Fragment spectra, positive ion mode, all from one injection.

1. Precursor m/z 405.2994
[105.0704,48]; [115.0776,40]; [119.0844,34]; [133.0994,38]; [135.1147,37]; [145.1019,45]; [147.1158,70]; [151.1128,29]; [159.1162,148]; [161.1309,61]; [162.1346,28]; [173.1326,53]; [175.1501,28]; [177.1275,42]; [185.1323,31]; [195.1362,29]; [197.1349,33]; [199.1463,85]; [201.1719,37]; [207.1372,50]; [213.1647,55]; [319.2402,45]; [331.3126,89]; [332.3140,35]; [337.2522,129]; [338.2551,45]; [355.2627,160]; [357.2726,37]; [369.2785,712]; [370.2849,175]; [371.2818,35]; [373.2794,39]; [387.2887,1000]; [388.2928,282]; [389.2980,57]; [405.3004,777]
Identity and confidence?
Ion C25H41O4+, likely [M+H]+ of C25H40O4; structure open. Class: Steroids and steroid derivatives. Confidence 0.95. RT = 6.2 min.
Peaks:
405.3004 C25H41O4+ (precursor)
387.2887 C25H39O3+
369.2785 C25H37O2+
355.2627 C24H35O2+
337.2522 C24H33O+
319.2402 C24H31+
213.1647 C16H21+
207.1372 C13H19O2+
177.1275 C12H17O+
173.1326 C13H17+
159.1162 C12H15+
147.1158 C11H15+
145.1019 C11H13+
105.0704 C8H9+

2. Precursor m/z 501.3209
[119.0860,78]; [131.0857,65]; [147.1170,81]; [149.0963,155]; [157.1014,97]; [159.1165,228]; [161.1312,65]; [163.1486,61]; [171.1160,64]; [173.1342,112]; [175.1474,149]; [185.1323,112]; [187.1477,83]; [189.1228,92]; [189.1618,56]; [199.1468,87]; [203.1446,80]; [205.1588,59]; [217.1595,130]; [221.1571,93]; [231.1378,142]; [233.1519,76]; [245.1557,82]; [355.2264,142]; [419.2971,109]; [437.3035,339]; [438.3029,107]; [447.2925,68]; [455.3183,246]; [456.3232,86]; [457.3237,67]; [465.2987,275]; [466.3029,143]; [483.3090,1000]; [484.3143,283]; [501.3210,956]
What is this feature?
Composition C30H45O6+; not identified further. Confidence 1.00. RT = 5.9 min.
Peaks:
501.3210 C30H45O6+ (precursor)
483.3090 C30H43O5+
465.2987 C30H41O4+
455.3183 C29H43O4+
447.2925 C30H39O3+
437.3035 C29H41O3+
419.2971 C29H39O2+
355.2264 C23H31O3+
245.1557 C16H21O2+
233.1519 C15H21O2+
231.1378 C15H19O2+
217.1595 C15H21O+
205.1588 C14H21O+
203.1446 C14H19O+
199.1468 C15H19+
187.1477 C14H19+
185.1323 C14H17+
175.1474 C13H19+
171.1160 C13H15+
163.1486 C12H19+
161.1312 C12H17+
159.1165 C12H15+
157.1014 C12H13+
149.0963 C10H13O+
147.1170 C11H15+
131.0857 C10H11+
119.0860 C9H11+

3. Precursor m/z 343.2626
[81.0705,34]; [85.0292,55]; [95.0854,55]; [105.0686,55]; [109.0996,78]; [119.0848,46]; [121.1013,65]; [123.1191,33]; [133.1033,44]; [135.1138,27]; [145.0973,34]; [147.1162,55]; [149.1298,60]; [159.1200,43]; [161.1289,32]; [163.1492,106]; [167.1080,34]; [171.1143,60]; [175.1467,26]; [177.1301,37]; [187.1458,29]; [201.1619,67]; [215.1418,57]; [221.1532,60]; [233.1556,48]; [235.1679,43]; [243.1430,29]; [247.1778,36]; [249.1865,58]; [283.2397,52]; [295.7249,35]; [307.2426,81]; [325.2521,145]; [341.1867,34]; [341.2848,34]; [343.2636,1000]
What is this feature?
Composition C23H35O2+; not identified further. Class: Steroids and steroid derivatives. Confidence 0.98. RT = 5.9 min.
Peaks:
343.2636 C23H35O2+ (precursor)
325.2521 C23H33O+
307.2426 C23H31+
283.2397 C21H31+
249.1865 C16H25O2+
235.1679 C15H23O2+
221.1532 C14H21O2+
215.1418 C15H19O+
167.1080 C10H15O2+
163.1492 C12H19+
147.1162 C11H15+
121.1013 C9H13+
119.0848 C9H11+
105.0686 C8H9+
95.0854 C7H11+
85.0292 C4H5O2+
81.0705 C6H9+

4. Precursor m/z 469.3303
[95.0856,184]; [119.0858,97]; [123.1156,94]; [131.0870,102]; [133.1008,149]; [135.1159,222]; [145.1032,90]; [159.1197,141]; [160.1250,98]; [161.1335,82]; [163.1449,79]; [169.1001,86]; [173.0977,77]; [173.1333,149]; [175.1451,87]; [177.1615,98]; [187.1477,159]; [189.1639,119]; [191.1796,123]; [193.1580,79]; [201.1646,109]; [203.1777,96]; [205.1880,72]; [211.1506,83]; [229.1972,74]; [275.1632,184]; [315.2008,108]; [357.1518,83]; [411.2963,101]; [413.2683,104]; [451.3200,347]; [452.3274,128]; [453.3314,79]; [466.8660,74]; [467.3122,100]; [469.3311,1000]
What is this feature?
Composition C30H45O4+; not identified further. Confidence 1.00. RT = 5.9 min.
Peaks:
469.3311 C30H45O4+ (precursor)
451.3200 C30H43O3+
413.2683 C26H37O4+
275.1632 C17H23O3+
201.1646 C15H21+
193.1580 C13H21O+
191.1796 C14H23+
189.1639 C14H21+
187.1477 C14H19+
173.1333 C13H17+
169.1001 C13H13+
161.1335 C12H17+
135.1159 C10H15+
133.1008 C10H13+
123.1156 C9H15+
119.0858 C9H11+
95.0856 C7H11+

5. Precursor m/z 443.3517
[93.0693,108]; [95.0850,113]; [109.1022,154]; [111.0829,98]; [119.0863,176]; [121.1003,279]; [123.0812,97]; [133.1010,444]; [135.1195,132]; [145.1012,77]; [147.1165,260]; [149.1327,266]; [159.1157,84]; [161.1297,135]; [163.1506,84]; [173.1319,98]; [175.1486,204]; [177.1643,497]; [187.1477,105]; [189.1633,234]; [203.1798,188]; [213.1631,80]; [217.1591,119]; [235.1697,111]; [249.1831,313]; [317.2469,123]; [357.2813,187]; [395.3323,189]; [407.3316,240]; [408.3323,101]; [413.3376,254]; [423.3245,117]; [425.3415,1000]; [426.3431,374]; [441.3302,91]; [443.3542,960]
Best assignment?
Composition C29H47O3+; not identified further. Confidence 1.00. RT = 6.4 min.
Peaks:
443.3542 C29H47O3+ (precursor)
425.3415 C29H45O2+
407.3316 C29H43O+
395.3323 C28H43O+
357.2813 C24H37O2+
317.2469 C21H33O2+
249.1831 C16H25O2+
235.1697 C15H23O2+
217.1591 C15H21O+
213.1631 C16H21+
203.1798 C15H23+
189.1633 C14H21+
187.1477 C14H19+
177.1643 C13H21+
175.1486 C13H19+
173.1319 C13H17+
159.1157 C12H15+
149.1327 C11H17+
147.1165 C11H15+
145.1012 C11H13+
133.1010 C10H13+
123.0812 C8H11O+
121.1003 C9H13+
119.0863 C9H11+
109.1022 C8H13+
95.0850 C7H11+
93.0693 C7H9+

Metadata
Organism: Mus musculus
MS platform: maXis
Study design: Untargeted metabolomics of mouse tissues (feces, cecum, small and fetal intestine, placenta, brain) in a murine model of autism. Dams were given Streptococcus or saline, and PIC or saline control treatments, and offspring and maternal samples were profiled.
Treatment: Streptococcus with PIC
Material: cecum
Title: CalTech murine model autism study
Keywords: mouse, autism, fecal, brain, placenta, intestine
